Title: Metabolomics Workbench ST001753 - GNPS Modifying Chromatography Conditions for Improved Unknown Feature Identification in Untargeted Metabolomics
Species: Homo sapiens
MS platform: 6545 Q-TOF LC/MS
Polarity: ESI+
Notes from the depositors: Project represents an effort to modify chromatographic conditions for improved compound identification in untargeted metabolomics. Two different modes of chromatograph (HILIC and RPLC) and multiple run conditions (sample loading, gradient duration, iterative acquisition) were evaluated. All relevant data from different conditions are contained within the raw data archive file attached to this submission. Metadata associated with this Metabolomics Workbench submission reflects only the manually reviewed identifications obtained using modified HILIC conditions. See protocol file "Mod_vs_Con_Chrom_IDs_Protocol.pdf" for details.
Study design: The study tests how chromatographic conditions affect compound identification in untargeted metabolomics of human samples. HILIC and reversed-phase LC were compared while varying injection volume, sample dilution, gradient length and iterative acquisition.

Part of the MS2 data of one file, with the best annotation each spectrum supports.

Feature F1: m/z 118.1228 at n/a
42.035:6 44.050:100[C2H6N+ loss of C4H10O] 45.034:43[C2H5O+ loss of C4H11N] 58.066:64[C3H8N+ loss of C3H8O] 59.073:78 72.081:84[C4H10N+ loss of C2H6O] 74.097:31[C4H12N+ loss of C2H4O] 100.112:65[C6H14N+ loss of H2O] 118.122:28[precursor]
Annotation: N,N-Diethylethanolamine, C6H15NO, [M+H]+, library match (level 2). SMILES CCN(CC)CCO. (Organonitrogen compounds)

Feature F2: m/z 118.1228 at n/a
44.050:100[C2H6N+ loss of C4H10O] 45.034:46[C2H5O+ loss of C4H11N] 46.065:6[C2H8N+ loss of C4H8O] 58.066:77[C3H8N+ loss of C3H8O] 59.073:86 72.081:77[C4H10N+ loss of C2H6O] 72.937:6 74.096:22[C4H12N+ loss of C2H4O] 100.112:44[C6H14N+ loss of H2O] 118.122:32[precursor]
Annotation: Level 3: C6H15NO | [M+H]+ | N,N-Diethylethanolamine or isomer | CCN(CC)CCO. Belongs to Organonitrogen compounds.

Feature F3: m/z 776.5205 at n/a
86.097:8[C5H12N+] 146.982:3[C2H5NaO4P+] 211.205:1[C14H27O+] 371.103:1 413.197:1 489.236:1[C25H39NaO6P+] 548.309:1[C28H48NNaO6P+] 593.452:7 594.459:2[C33H66NNaO4P+ loss of C9H10O4] 642.047:1 668.029:1 717.441:17[C39H67NaO8P+ loss of C3H9N] 718.450:4[C39H68NaO8P+•] 776.519:100[precursor]
Annotation: [M+Na]+ of PC 34:4, C42H76NO8P. (p = 0.96)

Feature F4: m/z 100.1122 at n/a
41.039:17[C3H5+ loss of C3H9N] 42.033:4[C2H4N+ loss of C4H10] 44.050:76[C2H6N+ loss of C4H8] 55.054:100[C4H7+ loss of C2H7N] 55.934:9 58.029:24 69.033:16 71.928:31 71.950:5 72.081:42[C4H10N+ loss of C2H4] 72.937:30 100.112:31[precursor]
Annotation: C6H14N+; most likely C6H13N as [M+H]+. No structure assigned. (p = 0.96).
Chance of each structure for C6H13N [M+H]+: CC1CCCCN1, p=23% | 4-Methylpiperidine, CC1CCNCC1, p=6% | Hexamethyleneimine, C1CCCNCC1, p=5% | Cyclohexylamine, NC1CCCCC1, p=5% | something else, p=61%

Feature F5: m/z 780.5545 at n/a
184.072:95[C5H15NO4P+] 780.552:100[precursor]
Annotation: Level 3: PC 36:5 | C44H78NO8P | [M+H]+.

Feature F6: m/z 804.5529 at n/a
86.097:4[C5H12N+] 184.072:87[C5H15NO4P+] 804.549:100[precursor]
Annotation: Fragments are those of a phosphatidylcholine. Mass fits PC 38:7, C46H78NO8P, as [M+H]+.

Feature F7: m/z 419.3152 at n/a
43.055:18[C3H7+] 57.070:47[C4H9+] 71.086:100[C5H11+] 72.089:6 85.101:50[C6H13+] 149.023:77[C8H5O3+]
Annotation: Neutral formula C26H42O4 ([M+H]+); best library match Bis(3,5,5-trimethylhexyl) phthalate, SMILES CC(CCOC(=O)c1ccccc1C(=O)OCCC(C)CC(C)(C)C)CC(C)(C)C. No standard was run, so an isomer is possible.

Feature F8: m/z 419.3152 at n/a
43.055:13[C3H7+] 57.070:66[C4H9+] 71.086:100[C5H11+] 85.102:55[C6H13+] 149.023:64[C8H5O3+]
Annotation: C26H42O4, seen as [M+H]+. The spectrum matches Bis(3,5,5-trimethylhexyl) phthalate, CC(CCOC(=O)c1ccccc1C(=O)OCCC(C)CC(C)(C)C)CC(C)(C)C (MSI level 2). Stereochemistry is not determined.

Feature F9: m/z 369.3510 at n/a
69.070:36[C5H9+] 81.071:29 95.086:52[C7H11+] 97.101:43[C7H13+] 107.085:23[C8H11+] 109.101:27[C8H13+] 121.101:50[C9H13+] 123.116:36[C9H15+] 135.116:56[C10H15+] 147.116:56[C11H15+] 161.132:57[C12H17+] 175.149:28 243.211:33[C18H27+ loss of C9H18] 369.352:100[precursor]
Annotation: Composition C27H45+; not identified further. (p = 1.00)

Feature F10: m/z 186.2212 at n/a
41.039:25[C3H5+ loss of C9H23N] 44.050:3[C2H6N+ loss of C10H22] 57.070:49[C4H9+ loss of C8H19N] 70.067:2 72.079:3 74.097:19[C4H12N+ loss of C8H16] 82.959:3 130.159:53[C8H20N+ loss of C4H8] 186.221:100[precursor]
Annotation: Composition C12H28N+; not identified further. Likely class: Organonitrogen compounds. (p = 1.00)

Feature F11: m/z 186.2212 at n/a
41.039:8 57.070:36[C4H9+ (piece *CCCC)] 67.935:3 74.097:19[C4H12N+ loss of C8H16] 128.143:10[C8H18N+ (piece *N(CCCC)CCCC)] 130.158:70[C8H20N+ (piece *N(CCCC)CCCC)] 186.221:100[precursor]
Annotation: C12H27N, seen as [M+H]+. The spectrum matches Tributylamine, CCCCN(CCCC)CCCC (MSI level 2).

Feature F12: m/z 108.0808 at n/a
41.039:11[C3H5+ loss of C4H5N] 42.033:1[C2H4N+ loss of C5H6] 53.038:9[C4H5+ loss of C3H5N] 65.039:15[C5H5+ loss of C2H5N] 67.042:13 67.054:17[C5H7+ loss of C2H3N] 77.038:6[C6H5+ loss of CH5N] 80.049:4[C5H6N+ loss of C2H4] 81.034:8 81.056:7 92.049:16[C6H6N+ loss of CH4] 93.058:3 106.063:3 108.080:100[precursor]
Annotation: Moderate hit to 2,6-Dimethylpyridine, Cc1cccc(C)n1; C7H9N as [M+H]+. The formula is firmer than the structure. Compound class: Organoheterocyclic compounds / Pyridines and derivatives.
